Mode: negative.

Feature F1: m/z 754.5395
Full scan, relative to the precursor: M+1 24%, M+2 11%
168.043 4
224.069 3
265.217 6 C17H29O2-
267.233 36 C17H31O2-
279.233 100 C18H31O2-
280.237 5
492.310 4 C24H47NO7P-
754.541 8 C42H77NO8P- (precursor)
Annotation?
Likely formula C42H78NO8P ([M-H]-, ion C42H77NO8P-). Likely class: Glycerophospholipids. Confidence 1.00. tR 10.6 min. Energy setting: 30.

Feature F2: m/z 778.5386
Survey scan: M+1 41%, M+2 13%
168.044 11 C4H11NO4P-
224.069 11 C7H15NO5P-
257.228 18 C19H29-
259.244 7 C19H31-
267.233 54 C17H31O2-
269.249 57 C17H33O2-
301.217 73 C20H29O2-
303.233 100 C20H31O2-
494.324 9 C24H49NO7P-
778.542 12 C44H77NO8P- (precursor)
Which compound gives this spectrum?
Composition C44H77NO8P-; not identified further. Confidence 0.99. tR 10.7 min. Energy setting: 30.

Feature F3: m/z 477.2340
57.035 22 C3H5O-
58.958 17
59.014 100 C2H3O2-
69.007 16
97.067 18 C6H9O-
Which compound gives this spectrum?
Composition C22H37O11-; not identified further. Confidence 0.92. tR 10.8 min. Energy setting: 30.

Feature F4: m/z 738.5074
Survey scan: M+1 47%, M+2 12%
140.012 4 C2H7NO4P-
277.217 100 C18H29O2-
278.221 7
281.249 42 C18H33O2-
478.294 5 C23H45NO7P-
738.509 6 C41H73NO8P- (precursor)
Which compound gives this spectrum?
Fragments are those of a phosphatidylethanolamine. Mass fits PE 18:1_18:3, C41H74NO8P, as [M-H]-. Double-bond positions are not determined. tR 10.8 min. Energy setting: 30.

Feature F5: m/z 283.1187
59.014 57 C2H3O2-
83.050 63 C5H7O-
99.045 100 C5H7O2-
126.930 48
What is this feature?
Composition C14H19O6-; not identified further. Confidence 0.93. tR 10.8 min. Energy setting: 30.

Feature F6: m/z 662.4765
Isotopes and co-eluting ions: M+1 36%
140.013 7
213.187 21 C13H25O2-
227.202 27 C14H27O2-
241.217 100 C15H29O2-
242.223 7
255.233 33 C16H31O2-
269.249 9 C17H33O2-
292.352 6
293.313 6
662.481 10 C35H69NO8P- (precursor)
Which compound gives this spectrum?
Level 3: PE 15:0_15:0 | C35H70NO8P | [M-H]-. tR 10.8 min. Energy setting: 30.

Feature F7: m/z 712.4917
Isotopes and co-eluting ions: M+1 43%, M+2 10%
140.012 4
196.038 3
255.233 38 C16H31O2-
277.217 100 C18H29O2-
278.221 7
452.278 6 C21H43NO7P-
712.492 7 C39H71NO8P- (precursor)
Identity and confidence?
Lipid: PE 16:0_18:3 (C39H72NO8P, [M-H]-). Chain lengths come from the fragments; sn-positions and double-bond positions are open. tR 10.8 min. Energy setting: 30.

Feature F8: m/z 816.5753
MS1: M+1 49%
168.043 4 C4H11NO4P-
253.217 100 C16H29O2-
254.221 5
267.233 26 C17H31O2-
279.233 5 C18H31O2-
281.249 77 C18H33O2-
282.252 4
506.325 5 C25H49NO7P-
742.539 35 C41H77NO8P-
743.543 5
Identity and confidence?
phosphatidylcholine; PC 34:2; C42H80NO8P; [M+CH3COO]-. Sum composition; the individual chains are not resolved. tR 10.8 min. Energy setting: 30.

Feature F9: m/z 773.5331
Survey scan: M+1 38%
152.996 6 C3H6O5P-
281.249 100 C18H33O2-
282.252 7
509.289 3
773.534 25 C42H78O10P- (precursor)
What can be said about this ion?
[M-H]- of PG 18:1_18:1, C42H79O10P (rule-based lipid annotation). tR 10.8 min. Energy setting: 30.

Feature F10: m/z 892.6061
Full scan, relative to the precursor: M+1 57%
168.043 3
303.233 23 C20H31O2-
305.249 100 C20H33O2-
306.252 5
307.264 14 C20H35O2-
530.320 4
818.570 17 C47H81NO8P-
Annotation?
[M+CH3COO]- of PC 20:3_20:3, C48H84NO8P (rule-based lipid annotation). Chain lengths come from the fragments; sn-positions and double-bond positions are open. tR 10.8 min. Energy setting: 30.

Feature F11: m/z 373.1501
59.014 100 C2H3O2-
87.009 29 C3H3O3-
118.910 15
204.243 13
293.797 14
What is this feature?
Composition C17H25O9-; not identified further. Confidence 0.91. tR 10.9 min. Energy setting: 30.

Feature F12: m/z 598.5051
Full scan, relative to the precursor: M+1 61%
299.869 12
501.219 14
538.483 100 C33H64NO4-
572.912 13
Best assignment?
Composition C35H68NO6-; not identified further. Confidence 0.93. tR 11.0 min. Energy setting: 30.

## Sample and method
Species: Caenorhabditis elegans
Mass spectrometer: Thermo Orbitrap ID-X Tribrid
Run details: medium: NGM plates with OP50, 51 mM NaCl; genotype: wild type; time: day 1 adult; material: whole worms (day 1 adults); method: negative mode lipidomics, C18; chromatography: Reversed phase; Thermo Accucore Vanquish C18+ UHPLC (100 x 2.1mm, 1.5um)
Title: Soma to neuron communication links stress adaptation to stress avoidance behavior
